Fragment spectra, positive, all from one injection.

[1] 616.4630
m/z=81.0704 i=56 assignment=C6H9+
m/z=93.0702 i=37
m/z=97.0653 i=53 assignment=C6H9O+
m/z=99.0811 i=52 assignment=C6H11O+
m/z=101.0968 i=50 assignment=C6H13O+
m/z=107.0860 i=35
m/z=109.0650 i=23
m/z=109.1016 i=29
m/z=115.0757 i=169 assignment=C6H11O2+
m/z=117.0913 i=999 assignment=C6H13O2+
m/z=175.1331 i=388 assignment=C9H19O3+
m/z=233.1746 i=160 assignment=C12H25O4+
m/z=291.2159 i=48
m/z=320.2400 i=24
m/z=364.6562 i=33
-> [M+NH4]+ of C30H62O11: PPG (10), CC(O)COC(C)COC(C)COC(C)COC(C)COC(C)COC(C)COC(C)COC(C)COC(C)CO, or an isomer much like it. (p = 0.94). RT = 542 s.
Possible structures for C30H62O11 [M+NH4]+ (probability): PPG (10), CC(O)COC(C)COC(C)COC(C)COC(C)COC(C)COC(C)COC(C)COC(C)COC(C)CO, p=47%; CC(O)COC(C)COC(C)COC(C)COC(C)COCC(C)OCC(C)OCC(C)OCC(C)OCC(C)O, p=10%; not listed, p=43%

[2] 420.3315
m/z=81.0705 i=47 assignment=C6H9+
m/z=83.0862 i=125 assignment=C6H11+
m/z=89.0603 i=480
m/z=91.0543 i=40
m/z=93.0704 i=149 assignment=C7H9+
m/z=95.0860 i=311 assignment=C7H11+
m/z=97.0653 i=69 assignment=C6H9O+
m/z=107.0708 i=70 assignment=C4H11O3+
m/z=107.0859 i=291 assignment=C8H11+
m/z=109.1016 i=206 assignment=C8H13+
m/z=119.0857 i=71 assignment=C9H11+
m/z=121.1014 i=230
m/z=125.0965 i=54 assignment=C8H13O+
m/z=133.0861 i=278
m/z=135.1169 i=999 assignment=C10H15+
m/z=149.1324 i=106 assignment=C11H17+
m/z=151.0965 i=144 assignment=C6H15O4+
m/z=153.1275 i=162 assignment=C10H17O+
m/z=177.1121 i=53
m/z=191.1794 i=268 assignment=C14H23+
m/z=195.1228 i=938 assignment=C8H19O5+
m/z=209.1898 i=51 assignment=C14H25O+
-> Ion C22H46NO6+, likely [M+NH4]+ of C22H42O6; structure open. (p = 0.91). RT = 578 s

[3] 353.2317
m/z=81.0704 i=317 assignment=C6H9+
m/z=93.0703 i=316 assignment=C7H9+
m/z=95.0860 i=418 assignment=C7H11+
m/z=107.0859 i=421 assignment=C8H11+
m/z=109.1014 i=290 assignment=C8H13+
m/z=119.0859 i=295 assignment=C9H11+
m/z=121.1012 i=291
m/z=123.0808 i=247
m/z=131.0860 i=223
m/z=133.1012 i=211
m/z=135.1168 i=333 assignment=C10H15+
m/z=137.0961 i=227 assignment=C9H13O+
m/z=139.0755 i=248 assignment=C8H11O2+
m/z=141.0544 i=224
m/z=145.1014 i=268
m/z=163.0753 i=354
m/z=165.0911 i=296 assignment=C10H13O2+
m/z=175.1120 i=208 assignment=C12H15O+
m/z=261.1851 i=344
m/z=307.2278 i=321
m/z=317.2113 i=592 assignment=C20H29O3+ (2 H2O lost)
m/z=335.2214 i=999 assignment=C20H31O4+ (H2O lost)
-> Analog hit: FA 18:2;O3 | [M+H-H2O]+ | delta +42.0106 | +C2H2O. Ion formula C20H33O5+. The link is tentative. RT = 579 s

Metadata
Source given for the study: environmental samples
Instrument: Q Exactive
Sample: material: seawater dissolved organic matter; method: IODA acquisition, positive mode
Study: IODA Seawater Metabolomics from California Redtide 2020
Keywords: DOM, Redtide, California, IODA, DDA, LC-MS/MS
